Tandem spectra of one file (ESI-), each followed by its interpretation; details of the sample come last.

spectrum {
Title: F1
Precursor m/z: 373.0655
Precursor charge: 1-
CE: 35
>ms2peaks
275.0882/69(C10H15N2O7-) 257.0777/12 239.0670/8 195.0772/7(C9H11N2O3-)
169.0980/2 146.0455/76(C5H8NO4-) 128.0350/100(C5H6NO3-) 127.0510/5(C5H7N2O2-)
102.0557/22(C4H8NO2-) 96.9693/3 96.9598/16 84.0451/2
}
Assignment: Best formula C10H19N2O11P as [M-H]-; not identified further. Eluted at 64 s.

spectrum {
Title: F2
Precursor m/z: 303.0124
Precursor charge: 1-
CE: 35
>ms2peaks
221.8340/3 205.8391/3 168.9904/11(C3H6O6P-) 167.0210/4
149.9871/3 149.9756/3 133.0139/82(C4H5O5-) 131.0819/3
115.0033/30(C4H3O4-) 96.9693/100(H2O4P-) 89.0242/3 87.0084/15(C3H3O3-)
78.9587/37(O3P-) 71.0135/12(C3H3O2-)
}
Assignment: Likely formula C7H13O11P ([M-H]-, ion C7H12O11P-). Eluted at 65 s.
Possible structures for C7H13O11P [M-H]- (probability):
- O=C(CC(O)C(=O)O)OC(O)C(O)COP(=O)(O)O (in silico): 0.07
- O=C(O)C(O)C(O)C(O)C(O)C(=O)COP(=O)(O)O (in silico): 0.03
- not listed: 0.90

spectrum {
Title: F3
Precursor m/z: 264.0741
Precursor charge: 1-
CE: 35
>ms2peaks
162.8387/8 135.0309/20(C5H3N4O-) 128.0350/100(C5H6NO3-) 92.0251/7(C4H2N3-)
80.9744/3
}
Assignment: Likely formula C10H11N5O4 ([M-H]-, ion C10H10N5O4-). Class: Carboxylic acids and derivatives. Eluted at 114 s.
Possible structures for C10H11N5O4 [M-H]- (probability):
- 2-[3-(6-oxo-1H-purin-9-yl)propanoylamino]acetic acid, O=C(O)CNC(=O)CCn1cnc2c(=O)[nH]cnc21: 0.39
- not listed: 0.61

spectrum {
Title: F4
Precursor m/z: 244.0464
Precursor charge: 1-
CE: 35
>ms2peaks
128.0350/100(C5H6NO3-) 115.0033/22(C4H3O4-) 71.0135/15(C3H3O2-)
}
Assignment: Ion formula C9H10NO7-; adduct and structure open. Class: Carboxylic acids and derivatives. Eluted at 123 s.

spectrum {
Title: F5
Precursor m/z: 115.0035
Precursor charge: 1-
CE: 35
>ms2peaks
115.0034/11(C4H3O4- (precursor)) 97.9310/17 71.0135/100(C3H3O2-)
}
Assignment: Ion formula C4H3O4-; adduct and structure open. May be an in-source fragment. Eluted at 136 s.

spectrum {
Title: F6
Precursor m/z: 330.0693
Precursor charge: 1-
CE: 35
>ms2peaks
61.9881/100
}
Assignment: The ion is best explained as C10H12N5O8-. Eluted at 199 s.

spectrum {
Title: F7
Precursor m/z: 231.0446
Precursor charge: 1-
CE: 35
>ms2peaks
185.0566/76(C7H9N2O4-) 184.9502/38 156.9554/26 150.0085/11
149.9998/10 149.9922/14 149.9842/19 149.9762/14
149.9689/11 140.9603/12 123.0559/48(C6H7N2O-) 100.0037/53(C3H2NO3-)
84.0451/16(C4H6NO-) 74.0244/100(C2H4NO2-)
}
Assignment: Likely formula C8H12N2O4S ([M-H]-, ion C8H11N2O4S-). Eluted at 253 s.
Possible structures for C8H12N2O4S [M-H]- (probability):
- 2-[(3-acetyl-1,3-thiazolidine-4-carbonyl)amino]acetic acid, CC(=O)N1CSCC1C(=O)NCC(=O)O: 0.47
- O=C(O)CNC(=O)CC(=O)C1CSCN1 (in silico): 0.05
- not listed: 0.48

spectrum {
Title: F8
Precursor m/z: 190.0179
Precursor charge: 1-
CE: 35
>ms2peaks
144.0663/4 112.0401/100(C5H6NO2-) 102.9486/7 101.9516/10
100.9333/11 73.9565/4 57.9616/6
}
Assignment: Likely formula C6H9NO4S ([M-H]-, ion C6H8NO4S-). Class: Carboxylic acids and derivatives. Eluted at 274 s.
Possible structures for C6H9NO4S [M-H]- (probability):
- 2-methyl-1,3-thiazolidine-2,4-dicarboxylic acid, CC1(C(=O)O)NC(C(=O)O)CS1: 0.14
- 2-(2-oxopropanoylamino)-3-sulfanylpropanoic acid, CC(=O)C(=O)NC(CS)C(=O)O (in silico): 0.04
- not listed: 0.82

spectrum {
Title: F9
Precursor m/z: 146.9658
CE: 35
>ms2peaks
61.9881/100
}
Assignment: Unassigned. Eluted at 318 s.

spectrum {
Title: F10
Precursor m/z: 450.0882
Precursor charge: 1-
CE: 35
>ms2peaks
411.3810/4 404.0821/7(C14H15N5NaO8-) 382.1001/46(C14H16N5O8-) 327.7380/4
272.0398/17 266.0894/6(C10H12N5O4-) 254.0295/10 211.0013/5
206.0682/31(C8H8N5O2-) 162.0781/8(C7H8N5-) 134.0469/100(C5H4N5-) 115.0032/22
78.9587/7 71.0136/9(C3H3O2-)
}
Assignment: Ion formula C15H17N5NaO10-; adduct and structure open. This ion alone may not settle the call. Eluted at 318 s.

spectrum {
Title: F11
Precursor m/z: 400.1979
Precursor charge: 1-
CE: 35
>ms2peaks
400.1969/6(C19H30NO8- (precursor)) 300.1815/14(C15H26NO5-) 193.8019/3 117.0191/6(C4H5O4-)
110.0663/2 99.0084/100(C4H3O3-) 71.0779/2 61.0455/2
56.9513/2 55.0186/4
}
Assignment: Tentative composition C19H30NO8-. Eluted at 334 s.

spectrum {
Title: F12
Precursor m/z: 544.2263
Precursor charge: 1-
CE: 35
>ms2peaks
544.2255/100(C22H34N5O11- (precursor)) 353.1458/20(C15H21N4O6-) 274.1042/28(C10H16N3O6-) 256.0938/23(C10H14N3O5-)
244.0938/26(C9H14N3O5-) 242.1147/14(C10H16N3O4-) 226.0829/31(C9H12N3O4-) 197.0565/18(C8H9N2O4-)
184.0726/26(C7H10N3O3-) 167.0461/29(C7H7N2O3-) 128.0349/49(C5H6NO3-) 127.0509/77(C5H7N2O2-)
124.0402/25(C6H6NO2-) 114.0558/38(C5H8NO2-)
}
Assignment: Likely formula C22H35N5O11 ([M-H]-, ion C22H34N5O11-). Class: Polypeptides. Eluted at 334 s.

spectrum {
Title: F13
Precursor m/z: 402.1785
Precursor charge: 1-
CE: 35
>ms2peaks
402.1781/93(C19H24N5O5- (precursor)) 273.1202/24(C10H17N4O5-) 239.0831/16(C14H11N2O2-) 229.1306/31(C9H17N4O3-)
198.0879/15(C8H12N3O3-) 195.0928/9(C13H11N2-) 172.1090/23(C7H14N3O2-) 158.0931/36(C6H12N3O2-)
141.0665/16(C6H9N2O2-) 113.0353/14(C4H5N2O2-) 110.0244/21(C5H4NO2-) 101.0716/7(C4H9N2O-)
87.0560/100(C3H7N2O-) 74.0244/69(C2H4NO2-)
}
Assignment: Likely formula C19H25N5O5 ([M-H]-, ion C19H24N5O5-). Eluted at 359 s.
Possible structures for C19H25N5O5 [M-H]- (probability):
- CC(N)C(=O)NC(C)C(=O)NC(Cc1c[nH]c2ccccc12)C(=O)NCC(=O)O (in silico): 0.22
- not listed: 0.78

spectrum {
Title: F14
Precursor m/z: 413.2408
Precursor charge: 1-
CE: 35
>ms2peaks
413.2406/39(C19H33N4O6- (precursor)) 383.2304/50 339.2395/16(C17H31N4O3-) 323.3279/6
298.1781/5 240.1720/10(C12H22N3O2-) 171.0772/10(C7H11N2O3-) 169.0983/16(C8H13N2O2-)
153.0670/13(C7H9N2O2-) 152.0716/12(C8H10NO2-) 115.0874/96(C5H11N2O-) 114.0558/100(C5H8NO2-)
67.9886/5 64.0883/6
}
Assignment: Likely formula C19H34N4O6 ([M-H]-, ion C19H33N4O6-). Class: Polypeptides. Eluted at 375 s.

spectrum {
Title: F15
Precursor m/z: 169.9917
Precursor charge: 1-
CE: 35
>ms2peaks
154.9017/9 143.0333/10 130.0240/11 126.0016/100(C5H4NOS-)
76.9183/10 57.9754/72(CNS-) 56.9802/90(C2HS-)
}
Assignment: Likely formula C6H5NO3S ([M-H]-, ion C6H4NO3S-). Eluted at 384 s.
Possible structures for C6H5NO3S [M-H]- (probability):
- 2-acetyl-1,3-thiazole-4-carboxylic acid, CC(=O)c1nc(C(=O)O)cs1: 0.23
- 5-acetyl-1,3-thiazole-2-carboxylic acid, CC(=O)c1cnc(C(=O)O)s1: 0.04
- 2-acetyl-1,3-thiazole-5-carboxylic acid, CC(=O)c1ncc(C(=O)O)s1: 0.03
- not listed: 0.70

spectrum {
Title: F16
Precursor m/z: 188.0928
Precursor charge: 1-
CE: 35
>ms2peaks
188.0924/100(C8H14NO4- (precursor)) 144.1028/38(C7H14NO2-) 116.0715/39(C5H10NO2-) 112.0401/7(C5H6NO2-)
111.8909/7 100.0766/32(C5H10NO-) 72.9555/7 61.9881/7
}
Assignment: Ion formula C8H14NO4-; adduct and structure open. Eluted at 405 s.

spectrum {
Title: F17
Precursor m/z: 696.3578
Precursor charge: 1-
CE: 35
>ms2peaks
696.3564/11(C31H50N7O11- (precursor)) 624.2010/4 563.6005/4 526.4990/5
367.1973/5 357.6730/5 327.8261/5 241.1194/31
226.1554/5(C11H20N3O2-) 197.1294/15(C10H17N2O2-) 153.0668/10(C7H9N2O2-) 130.0872/9(C6H12NO2-)
128.0350/100(C5H6NO3-) 113.0429/4
}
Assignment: Likely formula C31H51N7O11 ([M-H]-, ion C31H50N7O11-). Class: Polypeptides. Eluted at 443 s.

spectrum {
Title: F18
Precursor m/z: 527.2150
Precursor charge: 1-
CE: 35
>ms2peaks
527.2141/95(C26H31N4O8- (precursor)) 509.2053/25 479.1920/15(C25H27N4O6-) 332.1237/22(C16H18N3O5-)
251.1036/18(C12H15N2O4-) 221.0926/34(C11H13N2O3-) 184.0724/15(C7H10N3O3-) 167.0461/16(C7H7N2O3-)
166.0620/19(C7H8N3O2-) 164.0714/91(C9H10NO2-) 147.0449/19(C9H7O2-) 128.0350/100(C5H6NO3-)
127.0511/63(C5H7N2O2-) 124.0401/60(C6H6NO2-)
}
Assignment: Likely formula C26H32N4O8 ([M-H]-, ion C26H31N4O8-). Class: Polypeptides. Eluted at 451 s.
Possible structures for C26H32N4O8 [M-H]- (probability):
- NC(Cc1ccccc1)C(=O)NC(CCC(=O)O)C(=O)NC(CO)C(=O)NC(Cc1ccccc1)C(=O)O (in silico): 0.18
- not listed: 0.82

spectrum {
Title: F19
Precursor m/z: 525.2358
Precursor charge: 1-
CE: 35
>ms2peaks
525.2347/47(C27H33N4O7- (precursor)) 410.1722/6(C22H24N3O5-) 292.0976/69(C18H14NO3-) 265.1338/9(C17H17N2O-)
248.1075/18(C17H14NO-) 216.1140/6(C12H14N3O-) 162.0555/11(C9H8NO2-) 157.0528/7
142.0659/28(C10H8N-) 130.0618/14(C4H8N3O2-) 119.0499/21(C8H7O-) 117.0667/11(C4H9N2O2-)
114.0557/100(C5H8NO2-) 73.0405/16(C2H5N2O-)
}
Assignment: Likely formula C27H34N4O7 ([M-H]-, ion C27H33N4O7-). Eluted at 454 s.
Possible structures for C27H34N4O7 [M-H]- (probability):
- CC(O)C(N)C(=O)NC(Cc1ccc(O)cc1)C(=O)NC(Cc1ccccc1)C(=O)N1CCCC1C(=O)O (in silico): 0.22
- not listed: 0.78

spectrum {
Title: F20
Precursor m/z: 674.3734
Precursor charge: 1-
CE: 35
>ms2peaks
674.3726/78(C29H52N7O11- (precursor)) 600.3359/25(C26H46N7O9-) 570.3253/54(C25H44N7O8-) 355.1985/20(C16H27N4O5-)
343.1984/18(C15H27N4O5-) 300.1675/86(C12H22N5O4-) 286.1769/20(C13H24N3O4-) 242.1871/32(C12H24N3O2-)
229.1555/26(C11H21N2O3-) 194.0932/22(C9H12N3O2-) 172.1088/32(C7H14N3O2-) 155.0822/16(C7H11N2O2-)
144.0775/26(C5H10N3O2-) 130.0870/100(C6H12NO2-)
}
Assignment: Ion formula C29H52N7O11-; adduct and structure open. Eluted at 460 s.

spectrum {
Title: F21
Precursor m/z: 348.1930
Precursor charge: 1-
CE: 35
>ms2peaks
348.1926/100(C18H26N3O4- (precursor)) 304.2036/9 200.1402/96(C9H18N3O2-) 191.1186/17(C11H15N2O-)
183.1134/6(C9H15N2O2-) 182.1299/7(C9H16N3O-) 164.0714/79(C9H10NO2-) 159.1026/5(C8H15O3-)
155.1187/6(C8H15N2O-) 147.0448/30(C9H7O2-) 129.1030/28(C6H13N2O-) 91.0551/15(C7H7-)
87.0560/27(C3H7N2O-) 59.9936/3
}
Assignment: Ion formula C18H26N3O4-; adduct and structure open. Eluted at 464 s.

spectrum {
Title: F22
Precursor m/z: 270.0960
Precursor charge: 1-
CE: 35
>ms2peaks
224.9638/18 211.8463/20 206.0502/17 202.1081/100(C9H16NO4-)
}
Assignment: Likely formula C9H17NO4 ([M-H+HCOONa]-, ion C10H17NNaO6-). This ion alone may not settle the call. Eluted at 473 s.

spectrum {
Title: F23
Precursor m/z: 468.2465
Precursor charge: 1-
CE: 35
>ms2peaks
468.2462/100(C21H34N5O7- (precursor)) 337.1526/9(C17H23NO6-•) 281.1327/8 209.0929/51(C10H13N2O3-)
208.1090/10(C10H14N3O2-) 197.1296/11(C10H17N2O2-) 171.8324/7 171.8125/8
165.1035/9(C9H13N2O-) 130.0870/59(C6H12NO2-) 127.0511/63(C5H7N2O2-) 126.0194/46(C5H4NO3-)
96.0459/6(C5H6NO-) 54.9298/8
}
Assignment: Likely formula C21H35N5O7 ([M-H]-, ion C21H34N5O7-). Eluted at 488 s.

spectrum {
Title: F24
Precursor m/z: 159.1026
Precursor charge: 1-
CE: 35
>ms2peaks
159.1024/7(C8H15O3- (precursor)) 130.9835/20 121.0293/5 116.9283/5
113.0602/3 102.9883/25 83.0500/6(C5H7O-) 69.0343/3
62.9732/3 59.0135/100(C2H3O2-) 52.0646/3
}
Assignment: Ion formula C8H15O3-; adduct and structure open. Eluted at 524 s.

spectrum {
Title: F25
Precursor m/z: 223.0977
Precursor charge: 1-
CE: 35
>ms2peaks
223.0971/100(C12H15O4- (precursor)) 179.1075/35(C11H15O2-) 148.0112/15 141.0748/17
118.0407/17 87.0084/21(C3H3O3-) 59.0136/15(C2H3O2-) 51.9781/14
}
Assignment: Likely formula C12H16O4 ([M-H]-, ion C12H15O4-). Eluted at 539 s.
Possible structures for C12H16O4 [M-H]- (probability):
- Olivetolcarboxylic acid, CCCCCc1cc(O)cc(O)c1C(=O)O: 0.21
- CC(=CC1CCC2CC(=O)OC1C2)C(=O)O: 0.03
- not listed: 0.76

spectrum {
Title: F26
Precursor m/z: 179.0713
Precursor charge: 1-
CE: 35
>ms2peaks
179.0712/30(C10H11O3- (precursor)) 150.9537/2 135.0812/100(C9H11O-) 120.0577/31(C8H8O-•)
119.0499/37(C8H7O-) 110.9753/2 101.0981/2 84.9904/17
}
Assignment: Ion formula C10H11O3-; adduct and structure open. Eluted at 583 s.

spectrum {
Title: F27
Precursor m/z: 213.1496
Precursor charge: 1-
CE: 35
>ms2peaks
213.1495/11(C12H21O3- (precursor)) 208.8584/4 197.9917/5 133.0656/88(C9H9O-)
100.9334/6 96.0873/4 79.9572/10 73.0382/4
59.0135/100(C2H3O2-)
}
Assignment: Likely formula C12H22O3 ([M-H]-, ion C12H21O3-). Eluted at 590 s.

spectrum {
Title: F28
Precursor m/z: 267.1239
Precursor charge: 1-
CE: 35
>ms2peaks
252.0903/28 251.0827/3 224.0956/5 223.1337/100(C13H19O3-)
223.0870/11 209.0722/8 179.1438/50(C12H19O-) 177.1284/3
163.1126/4 107.0500/3 100.9333/6 98.9556/19
96.9599/6 79.9571/9
}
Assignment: Likely formula C14H20O5 ([M-H]-, ion C14H19O5-). Eluted at 592 s.
Possible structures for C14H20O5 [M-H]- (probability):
- CCCCCc1oc(CCC(=O)O)c(C(=O)O)c1C: 0.24
- 2-(2-carboxyethyl)-4,5-dipropylfuran-3-carboxylic acid, CCCc1oc(CCC(=O)O)c(C(=O)O)c1CCC: 0.06
- not listed: 0.70

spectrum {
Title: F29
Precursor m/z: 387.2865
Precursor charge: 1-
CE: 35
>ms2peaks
295.2282/13(C18H31O3-) 202.1897/7 102.0557/100(C4H8NO2-) 99.0480/7
75.0083/9(C2H3O3-) 73.9594/6 53.9204/7
}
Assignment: Ion formula C20H39N2O5-; adduct and structure open. Eluted at 595 s.
Possible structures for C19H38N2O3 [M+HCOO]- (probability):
- Lauramidopropyl betaine, CCCCCCCCCCCC(=O)NCCC[N+](C)(C)CC(=O)[O-]: 0.18
- not listed: 0.82

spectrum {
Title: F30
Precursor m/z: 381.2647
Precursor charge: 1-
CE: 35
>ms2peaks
381.2651/100(C22H37O5- (precursor)) 363.2534/21(C22H35O4-) 345.2436/12(C22H33O3-) 335.2225/9(C20H31O4-)
263.1647/15(C16H23O3-) 223.1340/15(C13H19O3-) 221.1547/31(C14H21O2-) 195.1389/9(C12H19O2-)
181.1229/8(C11H17O2-) 139.1126/18(C9H15O-) 96.9599/29 92.9054/8
69.0343/16(C4H5O-) 59.0136/36(C2H3O2-)
}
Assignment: Ion formula C22H37O5-; adduct and structure open. Eluted at 601 s.
Possible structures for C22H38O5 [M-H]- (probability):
- 6-O-Acetyl hygrophorone B14, CCCCCCCCCCCCCCC(OC(C)=O)C1(O)C(=O)C=CC1O: 0.11
- not listed: 0.89

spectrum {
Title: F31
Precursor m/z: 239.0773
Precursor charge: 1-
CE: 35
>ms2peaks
195.1386/11 193.0999/3 177.1648/2 59.0135/100(C2H3O2-)
}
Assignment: Ion formula C8H15O8-; adduct and structure open. Eluted at 605 s.

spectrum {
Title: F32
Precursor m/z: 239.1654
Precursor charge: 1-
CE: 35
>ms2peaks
239.1653/5(C14H23O3- (precursor)) 195.1388/15(C12H19O2-) 193.1001/2 167.1429/2
138.0681/3 132.0838/2 96.9598/3 78.9588/2
59.0135/100(C2H3O2-)
}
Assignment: Likely formula C14H24O3 ([M-H]-, ion C14H23O3-). Eluted at 606 s.

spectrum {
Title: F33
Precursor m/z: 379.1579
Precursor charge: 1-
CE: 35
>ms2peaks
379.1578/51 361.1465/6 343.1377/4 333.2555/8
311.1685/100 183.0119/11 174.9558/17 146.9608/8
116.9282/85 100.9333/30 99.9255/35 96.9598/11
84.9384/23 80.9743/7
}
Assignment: Unknown. Eluted at 610 s.

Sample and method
Source: Homo sapiens
Instrument: Thermo Fusion Tribrid Orbitrap
Study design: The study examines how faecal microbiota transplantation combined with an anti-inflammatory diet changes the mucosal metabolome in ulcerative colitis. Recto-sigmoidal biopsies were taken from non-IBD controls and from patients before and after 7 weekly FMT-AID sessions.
Material: colon biopsy
Clinical group: ulcerative colitis
Treatment: before FMT-AID
Sample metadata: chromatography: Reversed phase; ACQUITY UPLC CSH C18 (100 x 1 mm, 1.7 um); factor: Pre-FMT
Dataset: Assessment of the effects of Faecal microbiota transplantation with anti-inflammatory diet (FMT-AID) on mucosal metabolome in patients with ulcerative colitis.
